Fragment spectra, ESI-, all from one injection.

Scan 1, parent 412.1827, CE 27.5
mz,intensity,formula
61.9884,999,
59.0138,44,C2H3O2-
173.0454,35,
71.0139,26,
89.0244,25,
191.0568,24,
135.0456,22,
93.0347,20,
ID: Formula only (level 4): ion C16H30NO11-; adduct uncertain.

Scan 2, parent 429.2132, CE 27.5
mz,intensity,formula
59.0139,999,C2H3O2-
101.0245,150,C4H5O3-
71.0139,125,C3H3O2-
163.0614,125,C6H11O5-
73.0295,106,C3H5O2-
135.0455,103,C8H7O2-
89.0246,95,C3H5O3-
205.0717,70,C8H13O6-
225.1499,61,C13H21O3-
103.0402,59,C4H7O3-
85.0296,52,C4H5O2-
143.0352,39,
153.0922,36,
119.0351,34,
87.0088,32,
115.0404,27,
131.0352,27,
113.0247,26,
ID: Ion C21H33O9-, likely [M-H]- of C21H34O9; structure open.

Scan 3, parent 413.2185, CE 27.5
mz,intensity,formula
59.0139,999,C2H3O2-
122.0376,118,C7H6O2-•
71.0139,30,
ID: The ion is C21H33O8-.

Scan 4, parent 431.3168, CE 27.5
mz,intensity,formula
431.3170,999,C27H43O4- (precursor)
359.2957,281,C24H39O2- (loss of C3H4O2)
71.0502,165,C4H7O-
357.2798,52,C24H37O2- (loss of C3H6O2)
360.2999,36,
341.2487,33,C23H33O2- (loss of C4H10O2)
355.2646,31,C24H35O2- (loss of C3H8O2)
291.2342,21,C19H31O2-
403.2849,16,
99.0454,15,C5H7O2-
373.2738,11,
339.2347,7,
71.0130,6,
391.2856,6,
ID: The ion is C27H43O4-.

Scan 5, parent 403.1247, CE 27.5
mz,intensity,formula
373.1140,999,C16H21O10- (loss of CH2O)
223.0612,857,C11H11O5-
195.0299,585,C9H7O5-
403.1246,367,C17H23O11- (precursor)
193.0142,232,C9H5O5-
208.0376,229,C10H8O5-•
180.0066,227,
165.0194,218,C8H5O4-
385.1139,206,C17H21O10- (loss of H2O)
211.0613,180,C10H11O5-
180.0429,179,C9H8O4-•
138.0324,165,C7H6O3-•
196.0373,128,C9H8O5-•
139.0404,117,C7H7O3-
71.0139,116,C3H3O2-
59.0138,110,C2H3O2-
123.0091,103,
374.1161,95,
153.0558,93,C8H9O3-
125.0246,88,C6H5O3-
358.0912,86,
181.0148,67,C8H5O5-
ID: Ion C17H23O11-, likely [M-H]- of C17H24O11; structure open.
Structure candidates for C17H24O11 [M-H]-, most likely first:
COc1cc(C(=O)C(CO)OC2OC(CO)C(O)C(O)C2O)cc(OC)c1O (in silico) 0.12
not listed 0.88

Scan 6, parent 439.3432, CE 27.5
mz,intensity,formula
421.3326,999,C26H45O4- (loss of H2O)
403.3219,674,C26H43O3- (loss of 2 H2O)
297.2434,467,C18H33O3-
283.1933,381,
439.3437,370,C26H47O5- (precursor)
377.3423,307,C25H45O2- (loss of CH2O3)
269.2130,131,C16H29O3-
422.3355,118,
255.1967,106,C15H27O3-
283.2290,86,C17H31O3-
404.3256,85,
155.1445,70,C10H19O-
311.2215,56,
57.0346,52,C3H5O-
141.0927,50,C8H13O2-
378.3479,42,
298.2493,37,
284.1953,30,
297.2109,30,
299.2250,30,
359.3339,27,
157.1234,24,
ID: Ion C26H47O5-, likely [M-H]- of C26H48O5; structure open.
Structure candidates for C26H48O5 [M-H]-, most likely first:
11-oxohexacosanedioic acid, O=C(O)CCCCCCCCCCCCCCC(=O)CCCCCCCCCC(=O)O 0.06
O=C(O)CCCCCCCCCCCCCCCC(=O)CCCCCCCCC(=O)O (in silico) 0.04
not listed 0.90

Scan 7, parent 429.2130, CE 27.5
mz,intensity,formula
59.0138,999,C2H3O2-
89.0245,290,C3H5O3-
71.0139,188,C3H3O2-
119.0350,107,C4H7O4-
101.0245,89,C4H5O3-
113.0247,87,C5H5O3-
161.1337,57,C12H17-
179.0565,53,C6H11O6-
205.1235,41,C13H17O2-
85.0296,30,
ID: Ion C21H33O9-, likely [M-H]- of C21H34O9; structure open.

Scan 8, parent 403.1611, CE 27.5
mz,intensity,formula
59.0139,999,C2H3O2-
241.1084,464,C12H17O5-
223.0980,402,C12H15O4-
71.0138,358,C3H3O2-
327.0995,339,
197.1185,337,C11H17O3-
89.0245,275,C3H5O3-
283.1127,267,
343.1406,235,C16H23O8- (loss of C2H4O2)
371.0883,177,
101.0246,176,C4H5O3-
179.1078,134,C11H15O2-
61.9883,119,
119.0352,118,C4H7O4-
113.0245,111,C5H5O3-
85.0295,109,C4H5O2-
190.0509,82,
87.0088,70,C3H3O3-
132.0457,66,
359.1714,64,C17H27O8- (loss of CO2)
173.0459,63,C7H9O5-
253.0619,61,
ID: The ion is C18H27O10-.

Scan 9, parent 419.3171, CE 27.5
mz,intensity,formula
419.3173,999,C26H43O4- (precursor)
59.0139,564,C2H3O2-
125.0245,75,C6H5O3-
357.2794,41,
355.3028,16,
96.9603,14,
ID: The ion is C26H43O4-.

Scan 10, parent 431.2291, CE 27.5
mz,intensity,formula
125.0974,999,C8H13O-
187.0977,841,C9H15O4-
431.2283,541,C21H35O9- (precursor)
261.1344,194,C12H21O6-
59.0139,134,C2H3O2-
97.0659,121,C6H9O-
123.0818,65,C8H11O-
126.1008,36,
188.1011,31,
57.0345,29,
169.0873,24,
ID: The ion is C21H35O9-.

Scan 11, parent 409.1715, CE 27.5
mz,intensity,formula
71.0138,999,C3H3O2-
101.0245,818,C4H5O3-
409.1716,573,C17H29O11- (precursor)
59.0138,553,C2H3O2-
161.0457,458,C6H9O5-
85.0296,436,C4H5O2-
113.0246,355,C5H5O3-
73.0295,335,C3H5O2-
247.1187,323,C11H19O6-
89.0245,245,C3H5O3-
83.0139,135,C4H3O2-
99.0090,121,C4H3O3-
277.1294,101,C12H21O7-
119.0351,89,C4H7O4-
159.0299,82,C6H7O5-
55.0188,69,C3H3O-
95.0140,69,C5H3O2-
143.0350,64,C6H7O4-
125.0246,55,C6H5O3-
87.0088,54,C3H3O3-
179.0561,53,C6H11O6-
57.0345,46,C3H5O-
ID: The ion is C17H29O11-.

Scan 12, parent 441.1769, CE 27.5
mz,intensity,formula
173.0455,999,C7H9O5-
93.0347,256,C6H5O-
191.0562,201,C7H11O6-
59.0138,199,C2H3O2-
223.1339,185,C13H19O3-
441.1757,170,C21H29O10- (precursor)
267.1238,74,C14H19O5-
111.0454,54,C6H7O2-
155.0350,49,C7H7O4-
137.0245,48,C7H5O3-
67.0189,40,C4H3O-
174.0491,37,
71.0138,34,
85.0296,20,
ID: Ion C21H29O10-, likely [M-H]- of C21H30O10; structure open.

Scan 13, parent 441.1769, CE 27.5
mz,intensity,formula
173.0456,999,C7H9O5-
59.0139,385,C2H3O2-
93.0347,277,C6H5O-
191.0562,270,C7H11O6-
267.1604,201,C15H23O4-
223.1341,124,C13H19O3-
441.1704,123,
137.0248,64,C7H5O3-
267.1245,60,C14H19O5-
155.0352,58,C7H7O4-
71.0139,55,C3H3O2-
99.0452,46,C5H7O2-
111.0456,46,C6H7O2-
67.0190,43,C4H3O-
85.0296,41,C4H5O2-
174.0490,40,
134.0376,28,
71.0502,27,
167.1080,27,
81.0347,20,
83.0502,20,
87.0090,20,
ID: Ion C21H29O10-, likely [M-H]- of C21H30O10; structure open.

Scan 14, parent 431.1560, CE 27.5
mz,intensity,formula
431.1568,999,C19H27O11- (precursor)
89.0245,846,C3H5O3-
59.0138,798,C2H3O2-
71.0138,575,C3H3O2-
149.0458,333,C5H9O5-
101.0245,315,C4H5O3-
99.0089,276,C4H3O3-
119.0504,202,C8H7O-
73.0296,134,C3H5O2-
113.0245,119,C5H5O3-
119.0356,116,C4H7O4-
131.0353,110,C5H7O4-
191.0559,98,C7H11O6-
299.1137,98,C14H19O7-
85.0297,96,C4H5O2-
137.0244,94,
58.0059,35,
125.0247,35,C6H5O3-
95.0140,31,C5H3O2-
87.0090,29,C3H3O3-
137.0608,28,C8H9O2-
109.0293,27,
ID: [M-H]-, C19H28O11, OCC1(O)COC(OCC2OC(OCCc3ccc(O)cc3)C(O)C(O)C2O)C1O, osmanthuside H [level 2] Could also be Darendoside A (OCC1OC(OCCc2ccc(O)cc2)C(OC2OCC(O)(CO)C2O)C(O)C1O). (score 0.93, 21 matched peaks).

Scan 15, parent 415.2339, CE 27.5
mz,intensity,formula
59.0139,999,C2H3O2-
71.0139,27,
ID: The ion is C21H35O8-.

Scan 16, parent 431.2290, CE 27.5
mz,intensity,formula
125.0974,999,C8H13O-
187.0977,766,C9H15O4-
431.2283,533,C21H35O9- (precursor)
261.1346,196,C12H21O6-
97.0660,119,C6H9O-
59.0139,69,C2H3O2-
123.0818,58,C8H11O-
57.0345,44,C3H5O-
126.1009,37,
188.1009,35,
169.0869,27,
ID: The ion is C21H35O9-.

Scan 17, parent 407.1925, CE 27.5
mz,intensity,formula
59.0138,999,C2H3O2-
347.1717,158,C16H27O8- (loss of C2H4O2)
161.0456,129,C6H9O5-
71.0138,114,C3H3O2-
101.0245,95,C4H5O3-
85.0296,52,C4H5O2-
73.0295,45,C3H5O2-
113.0244,41,C5H5O3-
407.1926,32,C18H31O10- (precursor)
89.0248,24,
ID: The ion is C18H31O10-.

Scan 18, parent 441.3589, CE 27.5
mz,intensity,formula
441.3599,999,C26H49O5- (precursor)
313.2389,191,C18H33O4-
283.2282,162,C17H31O3-
139.1132,45,C9H15O-
127.1130,44,C8H15O-
405.3370,31,
239.2394,27,C16H31O-
423.3510,23,
237.2232,21,C16H29O-
314.2443,21,
59.0139,17,C2H3O2-
267.2351,17,
295.2288,16,C18H31O3-
72.9931,15,C2HO3-
157.1241,15,C9H17O2-
284.2324,14,
155.1085,12,C9H15O2-
297.2451,12,C18H33O3-
125.0977,10,C8H13O-
283.2588,10,
313.2023,10,C17H29O5-
58.0059,9,
ID: The ion is C26H49O5-.

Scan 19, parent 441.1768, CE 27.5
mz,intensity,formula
173.0456,999,C7H9O5-
93.0347,306,C6H5O-
191.0563,197,C7H11O6-
59.0139,178,C2H3O2-
223.1340,147,C13H19O3-
441.1758,106,C21H29O10- (precursor)
267.1241,65,C14H19O5-
67.0189,50,C4H3O-
111.0453,50,C6H7O2-
155.0351,47,C7H7O4-
137.0246,45,C7H5O3-
71.0139,40,C3H3O2-
174.0491,40,
85.0296,30,
ID: Ion C21H29O10-, likely [M-H]- of C21H30O10; structure open.

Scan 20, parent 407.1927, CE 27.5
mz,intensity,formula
89.0245,999,C3H5O3-
59.0138,956,C2H3O2-
71.0139,747,C3H3O2-
101.0245,507,C4H5O3-
407.1923,507,C18H31O10- (precursor)
149.0457,318,C5H9O5-
119.0351,290,C4H7O4-
113.0246,245,C5H5O3-
73.0295,195,C3H5O2-
99.0089,180,C4H3O3-
85.0295,152,C4H5O2-
131.0351,139,C5H7O4-
179.0563,128,C6H11O6-
191.0563,125,C7H11O6-
161.0458,81,C6H9O5-
275.1500,61,C13H23O6-
143.0352,56,C6H7O4-
83.0139,53,C4H3O2-
72.9931,52,C2HO3-
125.0247,51,C6H5O3-
87.0089,48,C3H3O3-
58.0060,43,
ID: The ion is C18H31O10-.

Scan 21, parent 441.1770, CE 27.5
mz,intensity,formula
173.0457,999,C7H9O5-
93.0347,320,C6H5O-
59.0139,202,C2H3O2-
191.0563,182,C7H11O6-
223.1340,125,C13H19O3-
441.1757,104,C21H29O10- (precursor)
267.1241,72,C14H19O5-
67.0190,54,C4H3O-
111.0454,54,C6H7O2-
155.0351,51,C7H7O4-
137.0246,50,C7H5O3-
71.0139,35,
174.0488,30,
85.0296,27,
267.1603,21,
ID: Ion C21H29O10-, likely [M-H]- of C21H30O10; structure open.

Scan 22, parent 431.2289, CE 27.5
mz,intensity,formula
59.0139,999,C2H3O2-
89.0246,158,C3H5O3-
71.0139,118,C3H3O2-
269.1400,79,C14H21O5-
101.0245,70,C4H5O3-
251.1292,58,C14H19O4-
113.0248,56,C5H5O3-
119.0351,53,C4H7O4-
285.0415,34,
179.0567,27,
85.0297,25,
207.1397,25,
ID: The ion is C21H35O9-.

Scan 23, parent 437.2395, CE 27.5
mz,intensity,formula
71.0139,999,C3H3O2-
101.0245,822,C4H5O3-
305.1971,812,C15H29O6-
59.0138,808,C2H3O2-
437.2394,734,C20H37O10- (precursor)
89.0245,481,C3H5O3-
85.0296,380,C4H5O2-
131.0351,315,C5H7O4-
73.0295,309,C3H5O2-
113.0246,293,C5H5O3-
161.0457,250,C6H9O5-
83.0139,193,C4H3O2-
149.0457,132,C5H9O5-
99.0089,105,C4H3O3-
111.0089,88,C5H3O3-
57.0346,72,C3H5O-
306.2004,67,
55.0188,63,C3H3O-
125.0244,58,C6H5O3-
72.9931,56,C2HO3-
87.0087,51,C3H3O3-
143.0349,49,C6H7O4-
ID: The ion is C20H37O10-.

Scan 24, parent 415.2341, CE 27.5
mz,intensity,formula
59.0139,999,C2H3O2-
71.0139,99,C3H3O2-
89.0245,93,C3H5O3-
101.0244,79,C4H5O3-
373.2230,61,C19H33O7- (loss of C2H2O)
161.0456,55,C6H9O5-
113.0244,41,C5H5O3-
85.0296,38,
73.0295,26,
119.0353,23,
415.2342,21,C21H35O8- (precursor)
ID: The ion is C21H35O8-.

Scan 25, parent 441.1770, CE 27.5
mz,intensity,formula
191.0562,999,C7H11O6-
59.0139,729,C2H3O2-
223.1340,653,C13H19O3-
441.1765,295,C21H29O10- (precursor)
173.0457,206,C7H9O5-
267.1240,161,C14H19O5-
85.0296,86,C4H5O2-
155.0349,65,C7H7O4-
93.0347,62,C6H5O-
111.0453,54,C6H7O2-
224.1378,49,
87.0088,42,C3H3O3-
127.0403,33,
192.0596,28,
83.0504,23,
ID: Ion C21H29O10-, likely [M-H]- of C21H30O10; structure open.

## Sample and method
Study organism: Ilex latifolia
Instrument: Q Exactive
Dataset: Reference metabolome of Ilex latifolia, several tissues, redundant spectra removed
